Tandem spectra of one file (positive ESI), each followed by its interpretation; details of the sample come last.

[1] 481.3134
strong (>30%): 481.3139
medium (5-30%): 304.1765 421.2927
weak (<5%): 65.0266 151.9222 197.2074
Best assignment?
No confident match or formula. Retention 26.5 min.

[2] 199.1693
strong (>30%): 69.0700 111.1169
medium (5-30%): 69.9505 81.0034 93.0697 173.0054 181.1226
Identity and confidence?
C12H23O2+; most likely C12H22O2 as [M+H]+. No structure assigned. Estimated probability 0.96. Retention 26.6 min.
Annotated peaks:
- 69.0700 C5H9+
- 93.0697 C7H9+
- 111.1169 C8H15+ (loss of C4H8O2)
Candidates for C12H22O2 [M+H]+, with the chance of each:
- 1-Octen-3-yl butyrate, C=CC(CCCCC)OC(=O)CCC 0.33
- something else 0.67

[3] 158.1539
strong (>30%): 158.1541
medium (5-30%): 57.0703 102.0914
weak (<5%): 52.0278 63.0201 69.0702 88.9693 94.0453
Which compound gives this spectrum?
C9H20NO+; most likely C9H19NO as [M+H]+. No structure assigned. Estimated probability 0.95. Retention 26.8 min.
Annotated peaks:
- 57.0703 C4H9+
- 69.0702 C5H9+ (loss of C4H11NO)
- 102.0914 C5H12NO+ (loss of C4H8)
- 158.1541 C9H20NO+ (precursor)
Candidates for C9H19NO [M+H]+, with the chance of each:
- N,N-dibutylformamide, CCCCN(C=O)CCCC 0.28
- N-tert-butyl-2,2-dimethylpropanamide, CC(C)(C)NC(=O)C(C)(C)C 0.04
- N-butyl-N-(2-methylpropyl)formamide, CCCCN(C=O)CC(C)C 0.04
- something else 0.64

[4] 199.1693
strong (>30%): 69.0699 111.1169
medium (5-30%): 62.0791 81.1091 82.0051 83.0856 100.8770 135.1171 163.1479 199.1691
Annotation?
Composition C12H23O2+; not identified further. Estimated probability 1.00. Retention 27.0 min.
Annotated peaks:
- 69.0699 C5H9+
- 83.0856 C6H11+
- 111.1169 C8H15+ (loss of C4H8O2)
- 135.1171 C10H15+ (loss of C2H8O2)
- 163.1479 C12H19+ (loss of 2 H2O)
- 199.1691 C12H23O2+ (precursor)

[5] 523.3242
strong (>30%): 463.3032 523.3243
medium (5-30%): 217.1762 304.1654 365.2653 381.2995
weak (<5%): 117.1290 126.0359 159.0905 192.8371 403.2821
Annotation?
Unassigned. Retention 27.0 min.

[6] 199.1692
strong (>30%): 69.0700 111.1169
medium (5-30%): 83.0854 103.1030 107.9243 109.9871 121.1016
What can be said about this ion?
Composition C12H23O2+; not identified further. Estimated probability 1.00. Retention 27.3 min.
Annotated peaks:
- 69.0700 C5H9+
- 83.0854 C6H11+
- 111.1169 C8H15+ (loss of C4H8O2)
- 121.1016 C9H13+ (loss of C3H10O2)

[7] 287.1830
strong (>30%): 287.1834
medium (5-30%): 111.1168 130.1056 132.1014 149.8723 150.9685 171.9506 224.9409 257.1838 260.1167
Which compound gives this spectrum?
Not annotated. Retention 27.5 min.

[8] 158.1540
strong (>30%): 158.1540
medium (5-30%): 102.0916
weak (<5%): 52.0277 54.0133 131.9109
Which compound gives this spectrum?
C9H20NO+; most likely C9H19NO as [M+H]+. No structure assigned. Estimated probability 0.92. Retention 27.5 min.
Annotated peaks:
- 102.0916 C5H12NO+ (loss of C4H8)
- 158.1540 C9H20NO+ (precursor)

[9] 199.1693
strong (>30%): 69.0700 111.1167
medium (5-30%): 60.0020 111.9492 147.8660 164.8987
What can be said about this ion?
C12H23O2+; most likely C12H22O2 as [M+H]+. No structure assigned. Estimated probability 0.96. Retention 27.7 min.
Annotated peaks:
- 69.0700 C5H9+
- 111.1167 C8H15+ (loss of C4H8O2)
Candidates, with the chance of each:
- 1-Octen-3-yl butyrate, C=CC(CCCCC)OC(=O)CCC as [M+H]+ 0.30
- CC(C)C(=O)OCC(C)(C)C(O)C(C)C as [M+H-H2O]+ 0.03
- something else 0.67

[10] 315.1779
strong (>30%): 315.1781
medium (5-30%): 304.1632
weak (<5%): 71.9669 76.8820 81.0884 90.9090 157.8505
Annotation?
Unassigned. Retention 27.8 min.

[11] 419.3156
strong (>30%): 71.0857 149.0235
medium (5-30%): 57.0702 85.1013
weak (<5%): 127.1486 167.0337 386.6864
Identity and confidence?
Best formula C26H42O4 as [M+H]+; not identified further. Retention 28.0 min.
Annotated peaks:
- 57.0702 C4H9+
- 71.0857 C5H11+
- 85.1013 C6H13+
- 127.1486 C9H19+
- 149.0235 C8H5O3+
- 167.0337 C8H7O4+

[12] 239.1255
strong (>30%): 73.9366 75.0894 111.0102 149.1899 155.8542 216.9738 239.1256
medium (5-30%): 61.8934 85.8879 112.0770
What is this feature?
Unknown. Retention 28.1 min.

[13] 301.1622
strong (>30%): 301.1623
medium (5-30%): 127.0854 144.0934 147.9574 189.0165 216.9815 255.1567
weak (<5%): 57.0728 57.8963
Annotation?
Not annotated. Retention 28.4 min.

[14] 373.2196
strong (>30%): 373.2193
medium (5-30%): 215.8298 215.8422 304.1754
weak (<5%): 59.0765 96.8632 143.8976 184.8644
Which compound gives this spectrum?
Unassigned. Retention 28.4 min.

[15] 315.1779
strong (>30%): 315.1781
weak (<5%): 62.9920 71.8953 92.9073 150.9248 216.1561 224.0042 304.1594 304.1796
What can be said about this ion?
No confident match or formula. Retention 28.5 min.

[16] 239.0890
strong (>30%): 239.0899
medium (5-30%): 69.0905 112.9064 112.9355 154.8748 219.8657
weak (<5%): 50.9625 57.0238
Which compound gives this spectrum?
No confident match or formula. Retention 28.6 min.

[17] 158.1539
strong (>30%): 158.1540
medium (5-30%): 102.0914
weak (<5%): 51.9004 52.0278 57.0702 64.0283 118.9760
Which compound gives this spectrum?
C9H20NO+; most likely C9H19NO as [M+H]+. No structure assigned. Estimated probability 0.95. Retention 28.7 min.
Annotated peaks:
- 57.0702 C4H9+
- 102.0914 C5H12NO+ (loss of C4H8)
- 158.1540 C9H20NO+ (precursor)
Candidates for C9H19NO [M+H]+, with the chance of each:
- N,N-dibutylformamide, CCCCN(C=O)CCCC 0.28
- N-tert-butyl-2,2-dimethylpropanamide, CC(C)(C)NC(=O)C(C)(C)C 0.04
- something else 0.68

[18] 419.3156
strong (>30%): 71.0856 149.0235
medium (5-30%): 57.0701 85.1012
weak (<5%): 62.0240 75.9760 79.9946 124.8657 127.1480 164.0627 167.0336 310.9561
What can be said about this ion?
Formula only (level 4): ion C26H43O4+; adduct uncertain. Retention 28.7 min.
Annotated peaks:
- 57.0701 C4H9+
- 71.0856 C5H11+
- 85.1012 C6H13+
- 127.1480 C9H19+
- 149.0235 C8H5O3+

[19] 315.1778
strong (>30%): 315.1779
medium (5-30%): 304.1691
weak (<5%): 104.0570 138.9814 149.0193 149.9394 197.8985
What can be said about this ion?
Unassigned. Retention 28.8 min.

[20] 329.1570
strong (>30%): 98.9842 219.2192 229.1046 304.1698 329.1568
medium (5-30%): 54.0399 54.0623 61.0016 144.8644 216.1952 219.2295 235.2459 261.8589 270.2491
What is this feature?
No annotation. Retention 28.8 min.

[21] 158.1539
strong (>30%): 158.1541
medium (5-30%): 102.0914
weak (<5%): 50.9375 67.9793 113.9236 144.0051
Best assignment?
C9H20NO+; most likely C9H19NO as [M+H]+. No structure assigned. Estimated probability 0.91. Retention 29.0 min.
Annotated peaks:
- 102.0914 C5H12NO+ (loss of C4H8)
- 158.1541 C9H20NO+ (precursor)

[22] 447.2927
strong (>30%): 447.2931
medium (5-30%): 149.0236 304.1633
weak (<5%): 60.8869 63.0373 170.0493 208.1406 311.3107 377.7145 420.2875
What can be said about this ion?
Unknown. Retention 29.1 min.

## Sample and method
MS platform: Q Exactive HF
Sample: run type: blank; method: positive mode LC-MS/MS, Q Exactive HF
Project: DOM Interlab-LCMS 2021 - Lab24
